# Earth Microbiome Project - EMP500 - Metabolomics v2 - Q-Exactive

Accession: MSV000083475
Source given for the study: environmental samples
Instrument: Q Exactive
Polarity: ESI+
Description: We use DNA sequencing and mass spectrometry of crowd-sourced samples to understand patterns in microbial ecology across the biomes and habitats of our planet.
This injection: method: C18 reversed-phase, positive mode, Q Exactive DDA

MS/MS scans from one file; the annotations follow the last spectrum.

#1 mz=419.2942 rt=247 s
moz:81.0701 relInt:15 ann:C6H9+; moz:93.0699 relInt:18 ann:C7H9+; moz:95.0855 relInt:27 ann:C7H11+; moz:99.0804 relInt:29 ann:C6H11O+; moz:105.0699 relInt:21 ann:C8H9+; moz:107.0855 relInt:30 ann:C8H11+; moz:119.0855 relInt:31 ann:C9H11+; moz:121.1012 relInt:19; moz:131.0855 relInt:19; moz:133.1012 relInt:19; moz:143.0855 relInt:15 ann:C11H11+; moz:145.1011 relInt:26; moz:147.1168 relInt:18; moz:157.1011 relInt:19; moz:159.1168 relInt:23; moz:169.1010 relInt:15 ann:C13H13+; moz:171.1168 relInt:25; moz:173.1326 relInt:28; moz:183.1167 relInt:20 ann:C14H15+; moz:185.1324 relInt:25 ann:C14H17+; moz:187.1480 relInt:21 ann:C14H19+; moz:197.1324 relInt:17 ann:C15H17+; moz:199.1481 relInt:15 ann:C15H19+; moz:211.1482 relInt:18 ann:C16H19+; moz:279.1748 relInt:17 ann:C20H23O+; moz:347.2372 relInt:30 ann:C25H31O+; moz:401.2838 relInt:36 ann:C29H37O+; moz:419.2941 relInt:100 ann:precursor
#2 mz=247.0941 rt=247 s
moz:81.0700 relInt:7 ann:C6H9+; moz:93.0701 relInt:7 ann:C7H9+; moz:95.0857 relInt:7 ann:C7H11+; moz:105.0699 relInt:14 ann:C8H9+; moz:107.0857 relInt:8 ann:C8H11+; moz:119.0855 relInt:16 ann:C9H11+; moz:124.0870 relInt:27; moz:131.0854 relInt:13; moz:133.1013 relInt:10; moz:135.0807 relInt:6 ann:C9H11O+; moz:145.1012 relInt:14; moz:147.0801 relInt:6 ann:C10H11O+; moz:147.1171 relInt:6; moz:159.1168 relInt:14; moz:161.0963 relInt:7 ann:C11H13O+; moz:173.0963 relInt:6 ann:C12H13O+; moz:173.1325 relInt:10; moz:174.0673 relInt:6 ann:C11H10O2+•; moz:183.1166 relInt:6; moz:187.1126 relInt:9; moz:187.1480 relInt:10; moz:189.0910 relInt:34 ann:C12H13O2+; moz:201.0910 relInt:12; moz:201.1274 relInt:14; moz:201.1638 relInt:24; moz:229.1234 relInt:8; moz:229.1585 relInt:8; moz:247.0944 relInt:100 ann:precursor
#3 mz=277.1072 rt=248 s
moz:81.0702 relInt:2; moz:93.0700 relInt:2; moz:95.0856 relInt:2; moz:105.0699 relInt:2; moz:107.0856 relInt:2; moz:119.0855 relInt:2; moz:131.0855 relInt:3; moz:135.0804 relInt:2; moz:147.0805 relInt:3; moz:159.1170 relInt:3; moz:161.0962 relInt:4; moz:163.0753 relInt:4; moz:175.0754 relInt:2; moz:176.0832 relInt:5; moz:189.0909 relInt:18 ann:C12H13O2+; moz:191.0703 relInt:6 ann:C11H11O3+; moz:192.0779 relInt:2; moz:207.0650 relInt:2; moz:217.0861 relInt:11 ann:C13H13O3+; moz:219.0651 relInt:3; moz:231.1016 relInt:3; moz:245.0808 relInt:3; moz:249.1122 relInt:100 ann:C14H17O4+; moz:277.1073 relInt:90 ann:precursor
#4 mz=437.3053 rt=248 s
moz:93.0699 relInt:39 ann:C7H9+; moz:95.0856 relInt:40 ann:C7H11+; moz:99.0805 relInt:35 ann:C6H11O+; moz:105.0699 relInt:33 ann:C8H9+; moz:107.0855 relInt:74 ann:C8H11+; moz:109.1012 relInt:24 ann:C8H13+; moz:113.0597 relInt:22 ann:C6H9O2+; moz:119.0855 relInt:64 ann:C9H11+; moz:121.1012 relInt:38; moz:131.0856 relInt:30; moz:133.1011 relInt:36; moz:145.1012 relInt:53; moz:147.1168 relInt:44; moz:157.1012 relInt:33; moz:159.1168 relInt:45; moz:161.1324 relInt:29; moz:169.1011 relInt:22 ann:C13H13+; moz:171.1169 relInt:44; moz:173.1325 relInt:50; moz:183.1168 relInt:38 ann:C14H15+; moz:185.1325 relInt:45 ann:C14H17+; moz:187.1479 relInt:40 ann:C14H19+; moz:197.1325 relInt:24 ann:C15H17+; moz:199.1481 relInt:30 ann:C15H19+; moz:297.1853 relInt:23 ann:C20H25O2+; moz:365.2473 relInt:43 ann:C25H33O2+; moz:419.2956 relInt:43 ann:C29H39O2+; moz:437.3059 relInt:100 ann:precursor
#5 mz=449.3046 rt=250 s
moz:81.0702 relInt:28 ann:C6H9+; moz:93.0700 relInt:27 ann:C7H9+; moz:95.0856 relInt:38 ann:C7H11+; moz:99.0805 relInt:25; moz:105.0700 relInt:28 ann:C8H9+; moz:107.0855 relInt:42 ann:C8H11+; moz:119.0857 relInt:46 ann:C9H11+; moz:121.1013 relInt:31; moz:131.0857 relInt:27; moz:133.1013 relInt:45; moz:145.1012 relInt:50; moz:147.1170 relInt:33; moz:157.1014 relInt:36; moz:159.1170 relInt:48; moz:161.1328 relInt:24; moz:171.1167 relInt:32; moz:173.1325 relInt:42; moz:175.1483 relInt:26; moz:183.1166 relInt:36 ann:C14H15+; moz:185.1327 relInt:36 ann:C14H17+; moz:187.1482 relInt:39 ann:C14H19+; moz:197.1325 relInt:36 ann:C15H17+; moz:199.1484 relInt:42; moz:201.1638 relInt:24 ann:C15H21+; moz:211.1482 relInt:37 ann:C16H19+; moz:263.1804 relInt:25; moz:403.3006 relInt:65 ann:C29H39O+; moz:449.3085 relInt:100 ann:precursor
#6 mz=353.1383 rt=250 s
moz:81.0701 relInt:18 ann:C6H9+; moz:93.0702 relInt:13 ann:C7H9+; moz:95.0856 relInt:14 ann:C7H11+; moz:107.0856 relInt:18 ann:C8H11+; moz:109.1014 relInt:14 ann:C8H13+; moz:119.0857 relInt:10 ann:C9H11+; moz:121.1014 relInt:12; moz:135.0441 relInt:94 ann:C8H7O2+; moz:149.0234 relInt:100 ann:C8H5O3+; moz:151.0755 relInt:54 ann:C9H11O2+; moz:165.0545 relInt:18 ann:C9H9O3+; moz:185.0596 relInt:17 ann:C12H9O2+; moz:187.0749 relInt:13 ann:C12H11O2+; moz:188.0831 relInt:13 ann:C12H12O2+•; moz:201.0912 relInt:31 ann:C13H13O2+; moz:203.1071 relInt:19 ann:C13H15O2+; moz:215.0706 relInt:12 ann:C13H11O3+; moz:231.1015 relInt:24 ann:C14H15O3+; moz:274.0989 relInt:12 ann:C19H14O2+•; moz:277.1231 relInt:13 ann:C19H17O2+; moz:282.0893 relInt:12 ann:C17H14O4+•; moz:303.1021 relInt:11 ann:C20H15O3+; moz:304.1100 relInt:34 ann:C20H16O3+•; moz:305.1168 relInt:24 ann:C20H17O3+; moz:308.1037 relInt:20 ann:C19H16O4+•; moz:323.1279 relInt:27 ann:C20H19O4+; moz:335.1276 relInt:56 ann:C21H19O4+; moz:353.1380 relInt:24 ann:precursor
#7 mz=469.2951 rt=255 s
moz:81.0701 relInt:29 ann:C6H9+; moz:93.0701 relInt:30 ann:C7H9+; moz:95.0492 relInt:21 ann:C6H7O+; moz:95.0856 relInt:45 ann:C7H11+; moz:105.0700 relInt:34 ann:C8H9+; moz:107.0856 relInt:57 ann:C8H11+; moz:109.1012 relInt:34 ann:C8H13+; moz:119.0856 relInt:61 ann:C9H11+; moz:121.1012 relInt:42; moz:131.0857 relInt:31; moz:133.1012 relInt:45; moz:135.0805 relInt:22 ann:C9H11O+; moz:135.1169 relInt:29; moz:145.1013 relInt:43; moz:147.1170 relInt:40; moz:157.1012 relInt:27; moz:159.1171 relInt:41; moz:161.1325 relInt:33; moz:171.1170 relInt:32; moz:173.1327 relInt:49; moz:175.1483 relInt:31 ann:C13H19+; moz:185.1326 relInt:26 ann:C14H17+; moz:187.1484 relInt:46 ann:C14H19+; moz:189.1274 relInt:29 ann:C13H17O+; moz:199.1479 relInt:23 ann:C15H19+; moz:201.1275 relInt:27 ann:C14H17O+; moz:217.1229 relInt:25 ann:C14H17O2+; moz:469.2931 relInt:100 ann:precursor
#8 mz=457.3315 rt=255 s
moz:81.0701 relInt:55 ann:C6H9+; moz:93.0700 relInt:45 ann:C7H9+; moz:95.0856 relInt:65 ann:C7H11+; moz:105.0700 relInt:39 ann:C8H9+; moz:107.0856 relInt:84 ann:C8H11+; moz:109.1013 relInt:39 ann:C8H13+; moz:119.0856 relInt:65 ann:C9H11+; moz:121.1012 relInt:44; moz:131.0857 relInt:36; moz:133.1012 relInt:56; moz:145.1013 relInt:65; moz:147.1169 relInt:58; moz:149.1326 relInt:57 ann:C11H17+; moz:157.1013 relInt:36; moz:159.1171 relInt:59; moz:161.1327 relInt:32; moz:163.1482 relInt:80; moz:171.1170 relInt:35; moz:173.1326 relInt:56; moz:175.1482 relInt:30 ann:C13H19+; moz:185.1326 relInt:41 ann:C14H17+; moz:187.1483 relInt:100 ann:C14H19+; moz:199.1482 relInt:40 ann:C15H19+; moz:201.1641 relInt:59 ann:C15H21+; moz:203.1432 relInt:29 ann:C14H19O+; moz:333.2058 relInt:28; moz:421.3127 relInt:40; moz:439.3248 relInt:39
#9 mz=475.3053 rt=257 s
moz:93.0700 relInt:7 ann:C7H9+; moz:95.0856 relInt:8 ann:C7H11+; moz:107.0857 relInt:9 ann:C8H11+; moz:109.1012 relInt:6 ann:C8H13+; moz:119.0856 relInt:15 ann:C9H11+; moz:121.1013 relInt:8; moz:133.1013 relInt:7; moz:135.1168 relInt:7; moz:145.1015 relInt:9; moz:159.1169 relInt:9; moz:163.1117 relInt:7 ann:C11H15O+; moz:171.1168 relInt:7; moz:173.1326 relInt:7; moz:177.1276 relInt:64 ann:C12H17O+; moz:185.1327 relInt:10 ann:C14H17+; moz:191.1435 relInt:7 ann:C13H19O+; moz:201.1275 relInt:9 ann:C14H17O+; moz:203.1432 relInt:8 ann:C14H19O+; moz:205.1589 relInt:19 ann:C14H21O+; moz:217.1226 relInt:100 ann:C14H17O2+; moz:271.1695 relInt:26 ann:C18H23O2+; moz:273.1853 relInt:18 ann:C18H25O2+; moz:391.2629 relInt:7 ann:C27H35O2+; moz:421.2718 relInt:9; moz:429.3009 relInt:8 ann:C27H41O4+; moz:439.2812 relInt:11; moz:457.2952 relInt:20 ann:C28H41O5+; moz:475.3083 relInt:7 ann:precursor
#10 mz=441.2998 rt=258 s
moz:81.0702 relInt:61 ann:C6H9+; moz:93.0699 relInt:49 ann:C7H9+; moz:95.0856 relInt:100 ann:C7H11+; moz:105.0700 relInt:60 ann:C8H9+; moz:107.0856 relInt:92 ann:C8H11+; moz:109.0646 relInt:36 ann:C7H9O+; moz:109.1012 relInt:69 ann:C8H13+; moz:119.0856 relInt:89 ann:C9H11+; moz:121.1013 relInt:88; moz:123.1170 relInt:52 ann:C9H15+; moz:131.0856 relInt:51; moz:133.1012 relInt:84; moz:135.1166 relInt:47; moz:145.1013 relInt:65; moz:147.1170 relInt:85; moz:157.1014 relInt:45; moz:159.1169 relInt:86; moz:161.1325 relInt:55; moz:171.1168 relInt:43; moz:173.1328 relInt:68; moz:175.1479 relInt:40 ann:C13H19+; moz:185.1334 relInt:41; moz:187.1486 relInt:53 ann:C14H19+; moz:191.1429 relInt:38; moz:197.1328 relInt:41 ann:C15H17+; moz:203.1796 relInt:35; moz:423.2860 relInt:41; moz:423.3208 relInt:42
#11 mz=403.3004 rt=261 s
moz:81.0701 relInt:10 ann:C6H9+; moz:93.0699 relInt:9 ann:C7H9+; moz:95.0855 relInt:17 ann:C7H11+; moz:105.0700 relInt:11 ann:C8H9+; moz:107.0855 relInt:12 ann:C8H11+; moz:109.1012 relInt:11 ann:C8H13+; moz:119.0856 relInt:19 ann:C9H11+; moz:121.1011 relInt:10; moz:131.0857 relInt:11; moz:133.1009 relInt:11; moz:145.1011 relInt:20; moz:147.1166 relInt:9; moz:157.1010 relInt:11; moz:159.1169 relInt:15; moz:161.1322 relInt:8; moz:169.1010 relInt:8 ann:C13H13+; moz:171.1169 relInt:13; moz:173.1324 relInt:16; moz:183.1171 relInt:11 ann:C14H15+; moz:185.1327 relInt:20 ann:C14H17+; moz:187.1483 relInt:34 ann:C14H19+; moz:197.1321 relInt:8 ann:C15H17+; moz:199.1481 relInt:13 ann:C15H19+; moz:201.1640 relInt:11 ann:C15H21+; moz:209.1328 relInt:8 ann:C16H17+; moz:211.1483 relInt:9 ann:C16H19+; moz:385.2892 relInt:18 ann:C29H37+; moz:403.2998 relInt:100 ann:precursor
#12 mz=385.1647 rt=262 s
moz:81.0700 relInt:3; moz:83.0857 relInt:3; moz:95.0854 relInt:3; moz:105.0698 relInt:3; moz:107.0855 relInt:3; moz:119.0857 relInt:3; moz:121.1010 relInt:2; moz:125.0960 relInt:2; moz:133.1011 relInt:3; moz:135.1167 relInt:2; moz:145.1011 relInt:2; moz:147.1168 relInt:3; moz:149.0236 relInt:8 ann:C8H5O3+; moz:151.0754 relInt:100 ann:C9H11O2+; moz:157.1009 relInt:2; moz:159.1169 relInt:2; moz:165.0547 relInt:39 ann:C9H9O3+; moz:173.1322 relInt:2; moz:177.0910 relInt:2; moz:189.0910 relInt:9 ann:C12H13O2+; moz:191.1064 relInt:2; moz:193.1219 relInt:4; moz:211.1326 relInt:2; moz:217.0863 relInt:3; moz:219.1024 relInt:3; moz:293.2101 relInt:4; moz:355.1544 relInt:9 ann:C21H23O5+; moz:385.1644 relInt:16 ann:precursor
#13 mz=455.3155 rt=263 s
moz:81.0701 relInt:13 ann:C6H9+; moz:93.0700 relInt:12 ann:C7H9+; moz:95.0856 relInt:22 ann:C7H11+; moz:105.0699 relInt:14 ann:C8H9+; moz:107.0856 relInt:24 ann:C8H11+; moz:109.1012 relInt:16 ann:C8H13+; moz:119.0856 relInt:26 ann:C9H11+; moz:121.1012 relInt:17; moz:131.0858 relInt:12; moz:133.1011 relInt:22; moz:135.1169 relInt:14; moz:145.1012 relInt:22; moz:147.1169 relInt:19; moz:157.1011 relInt:11; moz:159.1169 relInt:18; moz:161.1326 relInt:14; moz:163.1115 relInt:11 ann:C11H15O+; moz:173.1326 relInt:21; moz:175.1483 relInt:16 ann:C13H19+; moz:177.1274 relInt:18 ann:C12H17O+; moz:185.1323 relInt:15; moz:187.1485 relInt:17 ann:C14H19+; moz:191.1438 relInt:11; moz:199.1482 relInt:12 ann:C15H19+; moz:201.1637 relInt:14 ann:C15H21+; moz:203.1432 relInt:22 ann:C14H19O+; moz:437.3057 relInt:12; moz:455.3177 relInt:100 ann:precursor
#14 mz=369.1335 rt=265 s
moz:135.0440 relInt:11 ann:C8H7O2+; moz:143.0491 relInt:4; moz:149.0235 relInt:12 ann:C8H5O3+; moz:151.0754 relInt:100 ann:C9H11O2+; moz:165.0546 relInt:2; moz:173.0597 relInt:5 ann:C11H9O2+; moz:201.0545 relInt:6 ann:C12H9O3+; moz:203.0702 relInt:3; moz:339.1228 relInt:10 ann:C20H19O5+; moz:369.1334 relInt:12 ann:precursor
#15 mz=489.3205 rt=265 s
moz:81.0701 relInt:25 ann:C6H9+; moz:93.0699 relInt:25 ann:C7H9+; moz:95.0856 relInt:37 ann:C7H11+; moz:99.0804 relInt:47; moz:105.0699 relInt:26 ann:C8H9+; moz:107.0856 relInt:55 ann:C8H11+; moz:109.1014 relInt:33 ann:C8H13+; moz:119.0856 relInt:48 ann:C9H11+; moz:121.1013 relInt:34; moz:133.1013 relInt:43; moz:145.1012 relInt:49; moz:147.1168 relInt:29; moz:157.1014 relInt:29; moz:159.1169 relInt:40; moz:161.0963 relInt:25 ann:C11H13O+; moz:171.1169 relInt:30; moz:173.1326 relInt:46; moz:175.1483 relInt:24; moz:185.1325 relInt:31 ann:C14H17+; moz:187.1485 relInt:26 ann:C14H19+; moz:189.1275 relInt:28 ann:C13H17O+; moz:201.1274 relInt:23 ann:C14H17O+; moz:203.1432 relInt:31 ann:C14H19O+; moz:217.1588 relInt:29; moz:435.2867 relInt:25; moz:453.3015 relInt:28; moz:471.3083 relInt:33; moz:489.3217 relInt:100 ann:precursor
#16 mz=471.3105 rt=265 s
moz:81.0701 relInt:10 ann:C6H9+; moz:93.0698 relInt:9 ann:C7H9+; moz:95.0856 relInt:13 ann:C7H11+; moz:105.0699 relInt:11 ann:C8H9+; moz:107.0855 relInt:21 ann:C8H11+; moz:113.0598 relInt:10 ann:C6H9O2+; moz:119.0855 relInt:16 ann:C9H11+; moz:121.1012 relInt:10; moz:131.0855 relInt:10; moz:133.1012 relInt:12; moz:145.1012 relInt:17; moz:147.1167 relInt:13; moz:157.1011 relInt:10; moz:159.1169 relInt:15; moz:161.0960 relInt:11 ann:C11H13O+; moz:171.1167 relInt:11; moz:173.1326 relInt:18; moz:185.1325 relInt:9 ann:C14H17+; moz:189.1273 relInt:11 ann:C13H17O+; moz:199.1116 relInt:12 ann:C14H15O+; moz:201.1276 relInt:15 ann:C14H17O+; moz:203.1431 relInt:15 ann:C14H19O+; moz:231.1382 relInt:18 ann:C15H19O2+; moz:233.1536 relInt:11 ann:C15H21O2+; moz:417.2791 relInt:10 ann:C29H37O2+; moz:435.2887 relInt:11 ann:C29H39O3+; moz:453.3012 relInt:16 ann:C29H41O4+; moz:471.3110 relInt:100 ann:precursor
#17 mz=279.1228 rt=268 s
moz:205.0859 relInt:20 ann:C12H13O3+; moz:215.0702 relInt:5 ann:C13H11O3+; moz:229.0860 relInt:17 ann:C14H13O3+; moz:247.0965 relInt:100 ann:C14H15O4+
#18 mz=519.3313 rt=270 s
moz:93.0699 relInt:15 ann:C7H9+; moz:95.0856 relInt:18 ann:C7H11+; moz:105.0700 relInt:17 ann:C8H9+; moz:107.0856 relInt:18; moz:119.0856 relInt:35 ann:C9H11+; moz:131.0853 relInt:15; moz:133.1014 relInt:16; moz:145.1013 relInt:26; moz:147.1170 relInt:15; moz:159.1169 relInt:21; moz:161.0963 relInt:16; moz:161.1324 relInt:19; moz:171.1169 relInt:15; moz:173.1327 relInt:23; moz:175.1483 relInt:21 ann:C13H19+; moz:185.1323 relInt:19 ann:C14H17+; moz:187.1482 relInt:36 ann:C14H19+; moz:189.1275 relInt:17 ann:C13H17O+; moz:189.1639 relInt:18 ann:C14H21+; moz:203.1431 relInt:23; moz:205.1591 relInt:14 ann:C14H21O+; moz:215.1435 relInt:16; moz:233.1538 relInt:23 ann:C15H21O2+; moz:455.3186 relInt:14; moz:473.3278 relInt:15 ann:C29H45O5+; moz:483.3140 relInt:18; moz:501.3265 relInt:15; moz:519.3339 relInt:100 ann:precursor
#19 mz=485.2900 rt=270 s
moz:69.0339 relInt:28 ann:C4H5O+; moz:81.0701 relInt:31 ann:C6H9+; moz:93.0700 relInt:41 ann:C7H9+; moz:95.0493 relInt:37 ann:C6H7O+; moz:95.0856 relInt:51 ann:C7H11+; moz:99.0805 relInt:30 ann:C6H11O+; moz:105.0699 relInt:39 ann:C8H9+; moz:107.0856 relInt:63 ann:C8H11+; moz:119.0856 relInt:85 ann:C9H11+; moz:121.1012 relInt:56; moz:131.0856 relInt:39; moz:133.1013 relInt:49; moz:145.1012 relInt:56; moz:147.1168 relInt:44; moz:157.1013 relInt:44; moz:159.1170 relInt:58; moz:161.1324 relInt:44; moz:171.1169 relInt:33; moz:173.1326 relInt:58; moz:175.1485 relInt:40 ann:C13H19+; moz:185.1325 relInt:52 ann:C14H17+; moz:187.1482 relInt:75 ann:C14H19+; moz:199.1483 relInt:68 ann:C15H19+; moz:201.1638 relInt:48 ann:C15H21+; moz:203.1433 relInt:58 ann:C14H19O+; moz:217.1593 relInt:28 ann:C15H21O+; moz:467.2719 relInt:32; moz:485.2899 relInt:100 ann:precursor
#20 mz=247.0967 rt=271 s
moz:81.0701 relInt:2 ann:C6H9+; moz:93.0699 relInt:1 ann:C7H9+; moz:95.0855 relInt:2 ann:C7H11+; moz:105.0699 relInt:2 ann:C8H9+; moz:107.0857 relInt:2 ann:C8H11+; moz:119.0858 relInt:2 ann:C9H11+; moz:121.1009 relInt:1; moz:124.0870 relInt:6; moz:131.0855 relInt:2; moz:133.1013 relInt:2; moz:145.1013 relInt:3; moz:149.0234 relInt:3 ann:C8H5O3+; moz:159.0809 relInt:1 ann:C11H11O+; moz:159.1169 relInt:2; moz:173.1326 relInt:2; moz:187.0753 relInt:5 ann:C12H11O2+; moz:189.0546 relInt:7 ann:C11H9O3+; moz:201.1278 relInt:2; moz:201.1638 relInt:12; moz:205.0858 relInt:6 ann:C12H13O3+; moz:215.0318 relInt:14; moz:215.0703 relInt:20 ann:C13H11O3+; moz:217.0853 relInt:2 ann:C13H13O3+; moz:229.0862 relInt:10 ann:C14H13O3+; moz:229.1207 relInt:1; moz:229.1586 relInt:1; moz:232.0730 relInt:5 ann:C13H12O4+•; moz:247.0966 relInt:100 ann:precursor
#21 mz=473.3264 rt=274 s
moz:81.0701 relInt:37 ann:C6H9+; moz:93.0700 relInt:38 ann:C7H9+; moz:95.0856 relInt:55 ann:C7H11+; moz:99.0806 relInt:33; moz:105.0699 relInt:44 ann:C8H9+; moz:107.0855 relInt:75 ann:C8H11+; moz:109.1012 relInt:42 ann:C8H13+; moz:119.0856 relInt:73 ann:C9H11+; moz:121.1012 relInt:56; moz:131.0856 relInt:36; moz:133.1012 relInt:49; moz:135.1169 relInt:31; moz:145.1012 relInt:64; moz:147.1170 relInt:51; moz:157.1012 relInt:31; moz:159.1171 relInt:57; moz:161.1327 relInt:41; moz:171.1172 relInt:32; moz:173.1325 relInt:68; moz:175.1483 relInt:33; moz:185.1326 relInt:45 ann:C14H17+; moz:187.1481 relInt:42 ann:C14H19+; moz:199.1480 relInt:36 ann:C15H19+; moz:203.1435 relInt:45 ann:C14H19O+; moz:427.2865 relInt:36; moz:437.3055 relInt:34; moz:455.3167 relInt:48; moz:473.3310 relInt:100 ann:precursor
#22 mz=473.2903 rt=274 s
moz:81.0701 relInt:60 ann:C6H9+; moz:93.0701 relInt:53 ann:C7H9+; moz:95.0856 relInt:90 ann:C7H11+; moz:99.0805 relInt:47 ann:C6H11O+; moz:105.0700 relInt:52 ann:C8H9+; moz:107.0856 relInt:100 ann:C8H11+; moz:109.1013 relInt:63 ann:C8H13+; moz:113.0597 relInt:48 ann:C6H9O2+; moz:119.0856 relInt:93 ann:C9H11+; moz:121.1012 relInt:74; moz:131.0856 relInt:48; moz:133.1013 relInt:72; moz:135.1169 relInt:49; moz:145.1013 relInt:81; moz:147.1170 relInt:59; moz:157.1014 relInt:45; moz:159.1169 relInt:87; moz:161.1327 relInt:52; moz:171.1170 relInt:49; moz:173.1326 relInt:97; moz:175.1483 relInt:48 ann:C13H19+; moz:185.1328 relInt:60 ann:C14H17+; moz:187.1482 relInt:58 ann:C14H19+; moz:189.1276 relInt:44 ann:C13H17O+; moz:199.1480 relInt:43 ann:C15H19+; moz:203.1434 relInt:62 ann:C14H19O+; moz:437.3076 relInt:44; moz:455.3176 relInt:70

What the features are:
1 (419.2942): Best ion formula, uncertain: C29H39O2+. Co-elutes with 4, which gives this ion as a fragment: possibly formed in the source.
2 (247.0941): Composition C12H16NaO4+; not identified further. This ion alone may not settle the call.
3 (277.1072): Composition C15H17O5+; not identified further.
4 (437.3053): Composition C29H41O3+; not identified further.
5 (449.3046): Level 3: related to the [M+H-2H2O]+ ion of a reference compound, CC(C)=CC1CC(C2CCC3(C)C4=CCC5C(C)(C)C(O)CCC5(C)C4CC(C=O)=C23)C(O)O1, with +O (+15.9949 Da). That gives C30H41O3+. Treat the relationship as a lead only.
6 (353.1383): Composition C21H21O5+; not identified further. Estimated probability 1.00.
7 (469.2951): Best ion formula, uncertain: C29H41O5+.
8 (457.3315): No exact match. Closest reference: 9-acetyl-17-hydroxy-10,14-dimethyl-20-oxahexacyclo[11.9.0.0<2,10>.0<4,9>.0<14, 19>.0<19,21>]docosane, CC(=O)C12CCCCC1CC1C3CC4OC45CC(O)CCC5(C)C3CCC12C ([M+H]+ 387.2894), shifted by +70.0419 (+C4H6O). So [M+H]+ of C29H44O4. The scaffold is a hypothesis.
9 (475.3053): Best ion formula, uncertain: C28H43O6+. Estimated probability 0.82.
10 (441.2998): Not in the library, but it fragments like a known compound (CC1(C(=O)O)CCC2(C)CCC3(C)C(=C2C1)CC(=O)C1C2(C)CCC(=O)C(C)(C)C2CCC13C) offset by -28.0313 = -C2H4. Formula C28H40O4, [M+H]+. Treat the relationship as a lead only.
11 (403.3004): Composition C29H39O+; not identified further. This ion alone may not settle the call. Estimated probability 0.90.
12 (385.1647): Composition C22H25O6+; not identified further. Estimated probability 0.99.
13 (455.3155): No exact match. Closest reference: Alisol B 23-acetate, CC(=O)OC(CC(C)C1=C2CC(O)C3C4(C)CCC(=O)C(C)(C)C4CCC3(C)C2(C)CC1)C1OC1(C)C ([M+H-H2O]+ 497.3625), shifted by -42.0470 (-C3H6). Ion formula C29H43O4+. The formula is firmer than the structure.
14 (369.1335): Composition C21H21O6+; not identified further.
15 (489.3205): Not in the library, but it fragments like 11-Anhydro-16-oxoalisol A (CC(CC(O)C(O)C(C)(C)O)C1=C2C=CC3C4(C)CCC(=O)C(C)(C)C4CCC3(C)C2(C)CC1=O) offset by +1.9793 = +O -CH2. Likely C29H44O6, observed as [M+H]+. Treat the relationship as a lead only.
16 (471.3105): Composition C29H43O5+; not identified further.
17 (279.1228): C15H19O5+; most likely C15H18O5 as [M+H]+. No structure assigned. Estimated probability 0.98.
18 (519.3313): Level 3: related to the [M+H-H2O]+ ion of Arjungenin, CC1(C)CCC2(C(=O)O)CCC3(C)C(=CCC4C5(C)CC(O)C(O)C(C)(CO)C5CCC43C)C2C1O, with +O2 (+31.9898 Da). That gives C30H47O7+. The formula is firmer than the structure.
19 (485.2900): Composition C29H41O6+; not identified further. Estimated probability 0.96.
20 (247.0967): Composition C14H15O4+; not identified further.
21 (473.3264): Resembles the [M+H]+ spectrum of 11-Anhydro-16-oxoalisol A (CC(CC(O)C(O)C(C)(C)O)C1=C2C=CC3C4(C)CCC(=O)C(C)(C)C4CCC3(C)C2(C)CC1=O, m/z 487.3418); the precursor differs by -CH2. Formula C29H44O5, [M+H]+. The link is tentative.
22 (473.2903): Precursor ion composition C28H41O6+; no structure assigned.
